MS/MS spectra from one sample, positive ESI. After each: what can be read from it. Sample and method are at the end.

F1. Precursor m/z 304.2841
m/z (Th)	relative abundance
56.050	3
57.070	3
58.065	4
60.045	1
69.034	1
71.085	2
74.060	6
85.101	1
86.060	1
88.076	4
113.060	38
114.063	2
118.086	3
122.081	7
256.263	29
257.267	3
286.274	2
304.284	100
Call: Peaks explained: 256.263 C16H34NO+, 122.081 C4H12NO3+, 113.060 C6H9O2+, 88.076 C4H10NO+, 74.060 C3H8NO+, 58.065 C3H8N+. Composition C17H38NO3+; not identified further. Class: Organonitrogen compounds. (p = 0.99). Retention 5.6 min.

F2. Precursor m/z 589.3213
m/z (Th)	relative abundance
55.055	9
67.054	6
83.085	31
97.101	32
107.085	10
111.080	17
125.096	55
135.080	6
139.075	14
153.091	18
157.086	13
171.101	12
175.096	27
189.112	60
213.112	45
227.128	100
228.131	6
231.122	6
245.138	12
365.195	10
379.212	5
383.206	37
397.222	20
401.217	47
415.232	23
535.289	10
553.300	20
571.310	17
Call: Composition C29H49O12+; not identified further. (p = 1.00). Retention 5.6 min.

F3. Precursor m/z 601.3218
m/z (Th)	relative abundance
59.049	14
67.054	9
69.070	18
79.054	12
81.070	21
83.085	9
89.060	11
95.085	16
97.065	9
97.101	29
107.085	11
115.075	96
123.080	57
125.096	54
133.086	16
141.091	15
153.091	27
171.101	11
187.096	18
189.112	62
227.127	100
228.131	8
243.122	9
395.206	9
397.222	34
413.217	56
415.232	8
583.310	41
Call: Fragment formulas: 227.127 C12H19O4+, 115.075 C6H11O2+. Likely formula C30H48O12 ([M+H]+, ion C30H49O12+). (p = 0.91). Retention 5.6 min.

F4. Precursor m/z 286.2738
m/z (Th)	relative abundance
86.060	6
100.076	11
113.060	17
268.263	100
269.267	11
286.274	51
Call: Likely formula C17H35NO2 ([M+H]+, ion C17H36NO2+). (p = 0.93). Retention 5.7 min.

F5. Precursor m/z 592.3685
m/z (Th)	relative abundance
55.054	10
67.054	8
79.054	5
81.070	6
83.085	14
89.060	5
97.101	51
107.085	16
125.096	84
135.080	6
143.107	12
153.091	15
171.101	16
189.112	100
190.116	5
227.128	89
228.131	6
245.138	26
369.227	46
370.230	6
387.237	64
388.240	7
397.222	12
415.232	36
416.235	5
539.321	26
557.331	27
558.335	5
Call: Fragment formulas: 387.237 C20H35O7+, 227.128 C12H19O4+, 189.112 C9H17O4+, 125.096 C8H13O+. Likely formula C29H50O11 ([M+NH4]+, ion C29H54NO11+). (p = 1.00). Retention 5.7 min.

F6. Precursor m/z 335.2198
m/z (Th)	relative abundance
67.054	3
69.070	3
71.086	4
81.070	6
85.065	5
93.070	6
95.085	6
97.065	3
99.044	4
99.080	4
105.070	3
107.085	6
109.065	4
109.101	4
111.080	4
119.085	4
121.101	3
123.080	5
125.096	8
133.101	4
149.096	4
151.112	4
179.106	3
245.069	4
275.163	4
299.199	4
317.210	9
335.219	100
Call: No annotation. Retention 5.7 min.

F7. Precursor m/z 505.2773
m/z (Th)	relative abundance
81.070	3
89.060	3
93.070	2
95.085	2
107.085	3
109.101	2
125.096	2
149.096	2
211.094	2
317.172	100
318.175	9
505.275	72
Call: Likely formula C26H42O8 ([M+Na]+, ion C26H42NaO8+). (p = 0.95). Retention 5.7 min.

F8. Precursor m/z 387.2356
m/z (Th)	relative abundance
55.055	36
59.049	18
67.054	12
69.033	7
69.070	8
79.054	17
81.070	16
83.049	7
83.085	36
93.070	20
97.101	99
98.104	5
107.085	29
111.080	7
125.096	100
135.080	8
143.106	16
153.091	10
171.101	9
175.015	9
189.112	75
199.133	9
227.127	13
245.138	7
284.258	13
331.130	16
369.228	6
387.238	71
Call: Composition C20H35O7+; not identified further. (p = 1.00). Retention 5.7 min.

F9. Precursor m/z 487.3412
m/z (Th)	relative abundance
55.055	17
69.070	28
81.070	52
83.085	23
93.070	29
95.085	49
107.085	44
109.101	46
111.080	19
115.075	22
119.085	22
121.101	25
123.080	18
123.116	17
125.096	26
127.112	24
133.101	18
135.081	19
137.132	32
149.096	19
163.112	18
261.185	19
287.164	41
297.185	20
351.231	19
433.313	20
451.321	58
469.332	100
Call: Composition C30H47O5+; not identified further. (p = 1.00). Retention 5.7 min.

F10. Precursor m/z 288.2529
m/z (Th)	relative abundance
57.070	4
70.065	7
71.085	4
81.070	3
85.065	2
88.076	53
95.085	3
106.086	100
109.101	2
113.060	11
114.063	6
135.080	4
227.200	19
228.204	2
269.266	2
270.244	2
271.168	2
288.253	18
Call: [M+H]+ of Lauryl diethanolamide (C16H33NO3); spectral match. CCCCCCCCCCCC(=O)N(CCO)CCO Branching and double-bond position are not determined by this spectrum. Retention 5.8 min.

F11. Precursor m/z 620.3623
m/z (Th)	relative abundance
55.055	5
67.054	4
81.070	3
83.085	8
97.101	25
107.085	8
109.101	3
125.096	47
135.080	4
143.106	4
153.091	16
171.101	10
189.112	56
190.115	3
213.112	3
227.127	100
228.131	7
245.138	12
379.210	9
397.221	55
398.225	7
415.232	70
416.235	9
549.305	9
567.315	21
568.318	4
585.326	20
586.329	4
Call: Tentative composition C30H54NO12+. Retention 5.8 min.

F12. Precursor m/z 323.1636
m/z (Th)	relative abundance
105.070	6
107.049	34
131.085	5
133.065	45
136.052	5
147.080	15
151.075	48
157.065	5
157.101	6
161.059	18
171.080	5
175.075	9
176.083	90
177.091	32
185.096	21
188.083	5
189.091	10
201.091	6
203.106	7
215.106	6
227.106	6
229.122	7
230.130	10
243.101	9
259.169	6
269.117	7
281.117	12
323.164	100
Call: Tentative composition C21H23O3+. Another ion of the same compound would help confirm this. (p = 0.78). Retention 5.8 min.

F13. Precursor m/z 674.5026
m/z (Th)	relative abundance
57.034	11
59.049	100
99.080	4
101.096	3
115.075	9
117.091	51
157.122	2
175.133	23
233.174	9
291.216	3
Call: [M+NH4]+ of C33H68O12: PPG (11), CC(O)COC(C)COC(C)COC(C)COC(C)COC(C)COC(C)COC(C)COC(C)COC(C)COC(C)CO. (p = 0.94). Retention 5.8 min.
Possible structures for C33H68O12 [M+NH4]+ (probability): 0.94 PPG (11), CC(O)COC(C)COC(C)COC(C)COC(C)COC(C)COC(C)COC(C)COC(C)COC(C)COC(C)CO | 0.06 none of these

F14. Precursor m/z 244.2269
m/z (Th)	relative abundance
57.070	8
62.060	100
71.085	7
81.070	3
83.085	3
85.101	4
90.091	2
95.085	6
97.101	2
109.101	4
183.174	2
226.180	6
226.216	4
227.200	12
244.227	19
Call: Losses: H3N (ammonia) to 227.200. [M+H]+, C14H29NO2, CCCCCCCCCCCC(=O)NCCO, N-lauroylethanolamine [level 2] Chain, branch and double-bond positions are not determined. Retention 5.9 min.

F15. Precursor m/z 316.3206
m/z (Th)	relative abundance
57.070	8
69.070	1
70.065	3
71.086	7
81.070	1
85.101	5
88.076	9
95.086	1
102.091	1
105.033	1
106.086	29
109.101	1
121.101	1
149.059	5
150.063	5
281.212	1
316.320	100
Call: Composition C19H42NO2+; not identified further. Class: Fatty Acyls. (p = 1.00). Retention 5.9 min.

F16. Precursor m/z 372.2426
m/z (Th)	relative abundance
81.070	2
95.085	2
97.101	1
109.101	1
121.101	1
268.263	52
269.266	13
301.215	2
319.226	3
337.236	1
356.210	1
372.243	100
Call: Not annotated. Retention 5.9 min.

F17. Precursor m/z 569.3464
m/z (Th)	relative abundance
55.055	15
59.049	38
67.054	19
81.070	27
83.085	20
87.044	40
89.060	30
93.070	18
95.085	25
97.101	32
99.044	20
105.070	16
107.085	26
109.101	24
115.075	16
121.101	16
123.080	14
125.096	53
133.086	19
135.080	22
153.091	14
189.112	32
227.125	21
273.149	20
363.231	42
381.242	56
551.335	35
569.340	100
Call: No confident match or formula. Retention 5.9 min.

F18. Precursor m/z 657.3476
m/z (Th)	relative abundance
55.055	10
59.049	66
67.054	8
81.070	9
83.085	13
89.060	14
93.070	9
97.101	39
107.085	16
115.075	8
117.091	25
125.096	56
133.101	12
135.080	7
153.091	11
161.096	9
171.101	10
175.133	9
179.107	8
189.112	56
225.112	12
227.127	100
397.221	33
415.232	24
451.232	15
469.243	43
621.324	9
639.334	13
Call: Likely formula C33H52O13 ([M+H]+, ion C33H53O13+). (p = 0.91). Retention 5.9 min.

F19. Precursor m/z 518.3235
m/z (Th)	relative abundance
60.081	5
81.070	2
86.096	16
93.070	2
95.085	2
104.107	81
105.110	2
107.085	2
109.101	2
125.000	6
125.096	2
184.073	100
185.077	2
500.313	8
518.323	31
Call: [M+H]+ of LPC 18:3, C26H48NO7P (rule-based lipid annotation). The chain is known only by its carbons and double bonds. Retention 5.9 min.

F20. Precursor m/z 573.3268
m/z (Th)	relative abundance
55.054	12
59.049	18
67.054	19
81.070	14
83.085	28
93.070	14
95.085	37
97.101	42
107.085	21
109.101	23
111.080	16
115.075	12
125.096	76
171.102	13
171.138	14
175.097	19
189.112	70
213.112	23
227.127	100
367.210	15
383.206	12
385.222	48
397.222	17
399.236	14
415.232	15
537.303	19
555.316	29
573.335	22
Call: Tentative composition C29H49O11+. Another ion of the same compound would help confirm this. (p = 0.56). Retention 6.0 min.

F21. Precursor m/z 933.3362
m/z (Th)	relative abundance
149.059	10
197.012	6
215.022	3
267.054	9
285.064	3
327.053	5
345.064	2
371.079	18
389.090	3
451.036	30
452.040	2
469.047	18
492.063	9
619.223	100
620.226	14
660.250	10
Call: No annotation. Retention 6.0 min.

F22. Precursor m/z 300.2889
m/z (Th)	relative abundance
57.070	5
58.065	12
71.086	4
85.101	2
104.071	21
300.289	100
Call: Composition C18H38NO2+; not identified further. (p = 1.00). Retention 6.0 min.
Possible structures (probability): 0.06 laurcetium, CCCCCCCCCCCC[N+](C)(C)CC(=O)OCC as [M]+ | 0.04 carboxymethyl-dimethyl-tetradecylazanium, CCCCCCCCCCCCCC[N+](C)(C)CC(=O)O as [M+H]+ | 0.90 none of these

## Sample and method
Source given for the study: built environment
Acquired on: Q Exactive
This injection: surface location: couch_Rarmrest; method: C18 positive ESI Q Exactive Plus; extract: 50% ethanol; setting: office building; material: wood surface swab
Data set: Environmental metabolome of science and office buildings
